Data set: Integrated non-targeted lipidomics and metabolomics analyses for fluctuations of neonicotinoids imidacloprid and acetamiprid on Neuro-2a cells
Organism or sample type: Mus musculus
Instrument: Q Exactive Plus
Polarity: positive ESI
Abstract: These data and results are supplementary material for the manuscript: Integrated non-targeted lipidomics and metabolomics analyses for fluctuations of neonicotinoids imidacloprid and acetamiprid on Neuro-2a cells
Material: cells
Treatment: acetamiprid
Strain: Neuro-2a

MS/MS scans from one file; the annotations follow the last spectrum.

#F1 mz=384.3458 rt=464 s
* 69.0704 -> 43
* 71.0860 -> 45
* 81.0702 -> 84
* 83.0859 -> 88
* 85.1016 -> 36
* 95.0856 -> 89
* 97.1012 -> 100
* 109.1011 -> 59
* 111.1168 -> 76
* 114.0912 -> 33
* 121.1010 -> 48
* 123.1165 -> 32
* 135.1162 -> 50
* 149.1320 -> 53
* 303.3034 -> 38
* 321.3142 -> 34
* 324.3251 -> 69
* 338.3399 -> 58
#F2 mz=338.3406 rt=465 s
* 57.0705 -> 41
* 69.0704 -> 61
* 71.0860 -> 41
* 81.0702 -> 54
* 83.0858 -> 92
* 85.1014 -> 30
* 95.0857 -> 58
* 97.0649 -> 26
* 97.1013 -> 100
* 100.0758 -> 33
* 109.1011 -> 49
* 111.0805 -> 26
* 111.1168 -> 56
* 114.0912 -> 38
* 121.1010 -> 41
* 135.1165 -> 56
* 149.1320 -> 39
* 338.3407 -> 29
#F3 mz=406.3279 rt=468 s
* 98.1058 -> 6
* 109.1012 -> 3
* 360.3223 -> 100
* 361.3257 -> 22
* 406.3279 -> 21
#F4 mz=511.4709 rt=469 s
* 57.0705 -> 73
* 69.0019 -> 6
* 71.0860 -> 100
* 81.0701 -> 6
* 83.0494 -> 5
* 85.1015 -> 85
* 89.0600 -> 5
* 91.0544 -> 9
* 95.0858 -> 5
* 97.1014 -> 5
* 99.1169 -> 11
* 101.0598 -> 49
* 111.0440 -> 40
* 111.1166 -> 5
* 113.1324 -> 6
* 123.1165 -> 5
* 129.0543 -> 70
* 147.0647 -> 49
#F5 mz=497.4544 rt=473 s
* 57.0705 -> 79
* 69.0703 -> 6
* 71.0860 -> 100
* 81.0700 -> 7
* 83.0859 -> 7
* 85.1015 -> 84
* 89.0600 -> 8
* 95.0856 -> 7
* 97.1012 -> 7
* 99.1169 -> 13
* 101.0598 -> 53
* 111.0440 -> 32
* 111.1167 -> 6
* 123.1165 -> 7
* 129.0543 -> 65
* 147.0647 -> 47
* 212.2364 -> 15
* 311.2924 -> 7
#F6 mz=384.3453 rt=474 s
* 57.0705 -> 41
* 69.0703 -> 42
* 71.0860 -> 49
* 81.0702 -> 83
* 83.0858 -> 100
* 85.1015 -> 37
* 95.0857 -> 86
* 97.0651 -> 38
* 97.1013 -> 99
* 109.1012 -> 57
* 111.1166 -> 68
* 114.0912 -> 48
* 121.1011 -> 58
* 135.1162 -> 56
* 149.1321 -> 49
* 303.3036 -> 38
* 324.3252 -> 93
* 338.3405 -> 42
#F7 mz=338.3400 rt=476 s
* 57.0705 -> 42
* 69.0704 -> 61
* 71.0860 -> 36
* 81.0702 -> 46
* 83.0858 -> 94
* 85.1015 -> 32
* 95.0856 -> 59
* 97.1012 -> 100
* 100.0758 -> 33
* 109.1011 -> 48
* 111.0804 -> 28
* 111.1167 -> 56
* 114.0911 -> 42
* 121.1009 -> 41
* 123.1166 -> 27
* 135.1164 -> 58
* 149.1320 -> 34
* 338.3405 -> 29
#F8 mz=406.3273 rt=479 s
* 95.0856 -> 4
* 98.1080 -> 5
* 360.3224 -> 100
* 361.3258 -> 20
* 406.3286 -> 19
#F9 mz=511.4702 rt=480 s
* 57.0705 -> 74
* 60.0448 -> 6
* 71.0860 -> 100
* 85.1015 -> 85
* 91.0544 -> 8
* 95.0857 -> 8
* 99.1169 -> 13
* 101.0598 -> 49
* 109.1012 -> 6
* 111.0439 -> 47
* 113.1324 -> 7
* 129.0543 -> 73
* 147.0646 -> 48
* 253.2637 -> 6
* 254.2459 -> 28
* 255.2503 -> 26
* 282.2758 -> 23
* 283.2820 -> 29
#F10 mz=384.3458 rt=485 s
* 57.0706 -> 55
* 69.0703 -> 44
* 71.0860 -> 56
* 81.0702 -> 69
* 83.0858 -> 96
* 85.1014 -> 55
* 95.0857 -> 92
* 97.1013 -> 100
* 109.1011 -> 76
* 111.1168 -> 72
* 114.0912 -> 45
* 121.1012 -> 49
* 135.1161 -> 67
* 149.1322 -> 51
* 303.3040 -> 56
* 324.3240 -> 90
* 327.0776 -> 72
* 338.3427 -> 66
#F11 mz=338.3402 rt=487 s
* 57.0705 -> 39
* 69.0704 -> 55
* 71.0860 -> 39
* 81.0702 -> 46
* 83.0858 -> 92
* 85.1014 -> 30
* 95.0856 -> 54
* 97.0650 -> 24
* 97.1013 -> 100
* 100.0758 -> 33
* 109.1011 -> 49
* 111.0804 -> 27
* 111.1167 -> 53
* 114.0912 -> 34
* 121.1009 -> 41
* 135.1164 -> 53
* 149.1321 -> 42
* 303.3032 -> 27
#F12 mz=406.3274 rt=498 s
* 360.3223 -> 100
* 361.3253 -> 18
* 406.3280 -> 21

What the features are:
F1 (384.3458): Composition C23H46NO3+; not identified further.
Peaks:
m/z 69.0704 C5H9+
m/z 71.0860 C5H11+
m/z 81.0702 C6H9+
m/z 83.0859 C6H11+
m/z 85.1016 C6H13+
m/z 95.0856 C7H11+
m/z 97.1012 C7H13+
m/z 109.1011 C8H13+
m/z 111.1168 C8H15+
m/z 114.0912 C6H12NO+
m/z 135.1162 C10H15+
m/z 149.1320 C11H17+
m/z 303.3034 C22H39+ (loss of CH7NO3)
m/z 321.3142 C22H41O+ (loss of CH5NO2)
m/z 324.3251 C21H42NO+ (loss of C2H4O2)
F2 (338.3406): Composition C22H44NO+; not identified further. Class: Fatty Acyls.
Peaks:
m/z 57.0705 C4H9+
m/z 69.0704 C5H9+
m/z 71.0860 C5H11+
m/z 81.0702 C6H9+
m/z 83.0858 C6H11+
m/z 85.1014 C6H13+
m/z 95.0857 C7H11+
m/z 97.0649 C6H9O+
m/z 97.1013 C7H13+
m/z 100.0758 C5H10NO+
m/z 109.1011 C8H13+
m/z 111.0805 C7H11O+
m/z 111.1168 C8H15+
m/z 114.0912 C6H12NO+
m/z 135.1165 C10H15+
m/z 149.1320 C11H17+ (loss of C11H27NO)
m/z 338.3407 C22H44NO+ (precursor)
F3 (406.3279): Composition C23H45NNaO3+; not identified further. This ion alone may not settle the call.
Peaks:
m/z 360.3223 C22H43NNaO+ (loss of CH2O2)
m/z 406.3279 C23H45NNaO3+ (precursor)
F4 (511.4709): Composition C32H63O4+; not identified further. Class: Fatty Acyls.
Peaks:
m/z 57.0705 C4H9+
m/z 71.0860 C5H11+
m/z 81.0701 C6H9+
m/z 83.0494 C5H7O+
m/z 85.1015 C6H13+
m/z 91.0544 C7H7+
m/z 95.0858 C7H11+
m/z 97.1014 C7H13+
m/z 99.1169 C7H15+
m/z 101.0598 C5H9O2+
m/z 111.0440 C6H7O2+
m/z 111.1166 C8H15+
m/z 113.1324 C8H17+
m/z 129.0543 C6H9O3+
m/z 147.0647 C6H11O4+
F5 (497.4544): Formula C31H60O4 ([M+H]+), rings plus double bonds: 2. No structure assigned.
Peaks:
m/z 57.0705 C4H9+
m/z 69.0703 C5H9+
m/z 71.0860 C5H11+
m/z 81.0700 C6H9+
m/z 83.0859 C6H11+
m/z 85.1015 C6H13+
m/z 95.0856 C7H11+
m/z 97.1012 C7H13+
m/z 99.1169 C7H15+
m/z 101.0598 C5H9O2+
m/z 111.0440 C6H7O2+
m/z 111.1167 C8H15+
m/z 129.0543 C6H9O3+
m/z 147.0647 C6H11O4+
F6 (384.3453): Composition C23H46NO3+; not identified further.
Peaks:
m/z 57.0705 C4H9+
m/z 69.0703 C5H9+
m/z 71.0860 C5H11+
m/z 81.0702 C6H9+
m/z 83.0858 C6H11+
m/z 85.1015 C6H13+
m/z 95.0857 C7H11+
m/z 97.0651 C6H9O+
m/z 97.1013 C7H13+
m/z 109.1012 C8H13+
m/z 111.1166 C8H15+
m/z 114.0912 C6H12NO+
m/z 135.1162 C10H15+
m/z 149.1321 C11H17+
m/z 303.3036 C22H39+ (loss of CH7NO3)
m/z 324.3252 C21H42NO+ (loss of C2H4O2)
m/z 338.3405 C22H44NO+ (loss of CH2O2)
F7 (338.3400): Composition C22H44NO+; not identified further. Class: Fatty Acyls.
Peaks:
m/z 57.0705 C4H9+
m/z 69.0704 C5H9+
m/z 71.0860 C5H11+
m/z 81.0702 C6H9+
m/z 83.0858 C6H11+
m/z 85.1015 C6H13+
m/z 95.0856 C7H11+
m/z 97.1012 C7H13+
m/z 100.0758 C5H10NO+
m/z 109.1011 C8H13+
m/z 111.0804 C7H11O+
m/z 111.1167 C8H15+
m/z 114.0911 C6H12NO+
m/z 135.1164 C10H15+
m/z 149.1320 C11H17+ (loss of C11H27NO)
m/z 338.3405 C22H44NO+ (precursor)
F8 (406.3273): Composition C23H45NNaO3+; not identified further. This ion alone may not settle the call.
Peaks:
m/z 360.3224 C22H43NNaO+ (loss of CH2O2)
m/z 406.3286 C23H45NNaO3+ (precursor)
F9 (511.4702): Composition C32H63O4+; not identified further. Class: Fatty Acyls.
Peaks:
m/z 57.0705 C4H9+
m/z 71.0860 C5H11+
m/z 85.1015 C6H13+
m/z 91.0544 C7H7+
m/z 95.0857 C7H11+
m/z 99.1169 C7H15+
m/z 101.0598 C5H9O2+
m/z 109.1012 C8H13+
m/z 111.0439 C6H7O2+
m/z 113.1324 C8H17+
m/z 129.0543 C6H9O3+
m/z 147.0646 C6H11O4+
F10 (384.3458): Composition C23H46NO3+; not identified further.
Peaks:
m/z 57.0706 C4H9+
m/z 69.0703 C5H9+
m/z 71.0860 C5H11+
m/z 81.0702 C6H9+
m/z 83.0858 C6H11+
m/z 85.1014 C6H13+
m/z 95.0857 C7H11+
m/z 97.1013 C7H13+
m/z 109.1011 C8H13+
m/z 111.1168 C8H15+
m/z 114.0912 C6H12NO+
m/z 135.1161 C10H15+
m/z 149.1322 C11H17+
m/z 303.3040 C22H39+ (loss of CH7NO3)
m/z 338.3427 C22H44NO+ (loss of CH2O2)
F11 (338.3402): Composition C22H44NO+; not identified further. Class: Fatty Acyls.
Peaks:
m/z 57.0705 C4H9+
m/z 69.0704 C5H9+
m/z 71.0860 C5H11+
m/z 81.0702 C6H9+
m/z 83.0858 C6H11+
m/z 85.1014 C6H13+
m/z 95.0856 C7H11+
m/z 97.0650 C6H9O+
m/z 97.1013 C7H13+
m/z 100.0758 C5H10NO+
m/z 109.1011 C8H13+
m/z 111.0804 C7H11O+
m/z 111.1167 C8H15+
m/z 114.0912 C6H12NO+
m/z 135.1164 C10H15+
m/z 149.1321 C11H17+ (loss of C11H27NO)
m/z 303.3032 C22H39+ (loss of H2O + NH3)
F12 (406.3274): Composition C23H45NNaO3+; not identified further. This ion alone may not settle the call.
Peaks:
m/z 360.3223 C22H43NNaO+ (loss of CH2O2)
m/z 406.3280 C23H45NNaO3+ (precursor)
